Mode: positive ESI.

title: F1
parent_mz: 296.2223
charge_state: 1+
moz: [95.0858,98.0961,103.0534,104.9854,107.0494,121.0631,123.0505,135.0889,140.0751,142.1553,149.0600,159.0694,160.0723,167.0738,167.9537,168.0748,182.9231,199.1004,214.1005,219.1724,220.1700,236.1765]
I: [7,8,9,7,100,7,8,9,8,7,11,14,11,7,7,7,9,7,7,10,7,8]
ann: ["C7H11+","C6H12N+","C8H7+",null,"C7H7O+",null,null,null,null,null,"C9H9O2+",null,null,null,null,null,null,null,null,null,"C14H22NO+ (C3H8O2 lost)",null]
Call: The ion is C17H30NO3+. tR 6.0 min.

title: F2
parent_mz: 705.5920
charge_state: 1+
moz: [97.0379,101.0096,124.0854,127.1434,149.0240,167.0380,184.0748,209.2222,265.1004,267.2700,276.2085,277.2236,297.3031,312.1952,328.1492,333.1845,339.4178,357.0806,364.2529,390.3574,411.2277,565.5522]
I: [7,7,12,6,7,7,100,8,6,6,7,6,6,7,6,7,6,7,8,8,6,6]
ann: [null,null,null,null,"C8H5O3+",null,"C12H10NO+",null,null,null,null,null,null,null,null,null,null,null,null,null,null,"C37H73O3+"]
Call: Level 3: SM 34:0;O2 | C39H81N2O6P | [M+H]+. Only the total of carbons and double bonds is known. tR 9.5 min.

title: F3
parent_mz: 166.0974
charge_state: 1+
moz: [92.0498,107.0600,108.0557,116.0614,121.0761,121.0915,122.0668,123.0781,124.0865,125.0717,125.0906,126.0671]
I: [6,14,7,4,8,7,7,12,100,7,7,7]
ann: ["C6H6N+ (C2H6N2O lost)","C6H7N2+ (C2H5NO lost)","C5H6N3+ (C3H6O lost)",null,"C7H9N2+ (CH3NO lost)",null,null,"C6H9N3+•","C6H10N3+ (C2H2O lost)","C6H9N2O+ (C2H3N lost)",null,"C5H8N3O+ (C3H4 lost)"]
Call: C8H12N3O+; most likely C8H11N3O as [M+H]+. No structure assigned. tR 11.7 min.
Possible structures for C8H11N3O [M+H]+ (probability): N-(4,6-dimethylpyrimidin-2-yl)acetamide, CC(=O)Nc1nc(C)cc(C)n1 (0.18); something else (0.82)

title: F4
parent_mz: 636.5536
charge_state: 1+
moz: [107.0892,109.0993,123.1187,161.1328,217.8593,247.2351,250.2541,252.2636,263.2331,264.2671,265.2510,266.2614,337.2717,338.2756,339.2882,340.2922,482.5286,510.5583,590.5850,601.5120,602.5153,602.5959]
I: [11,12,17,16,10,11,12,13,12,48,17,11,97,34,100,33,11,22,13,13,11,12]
ann: [null,null,null,"C12H17+",null,null,"C17H32N+",null,null,"C18H34N+","C18H33O+",null,"C21H37O3+",null,"C21H39O3+",null,"C32H68NO+",null,null,null,"C38H68NO4+ (CH6O lost)",null]
Call: The ion is C39H74NO5+. Likely class: Glycerolipids. tR 11.9 min.

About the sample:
Species named by the depositors: Pseudomonas aeruginosa group
MS platform: maXis
Sample metadata: material: sputum culture in artificial CF medium; health: cystic fibrosis; setting: pH 6.5
Project: WinCF pH Experiments
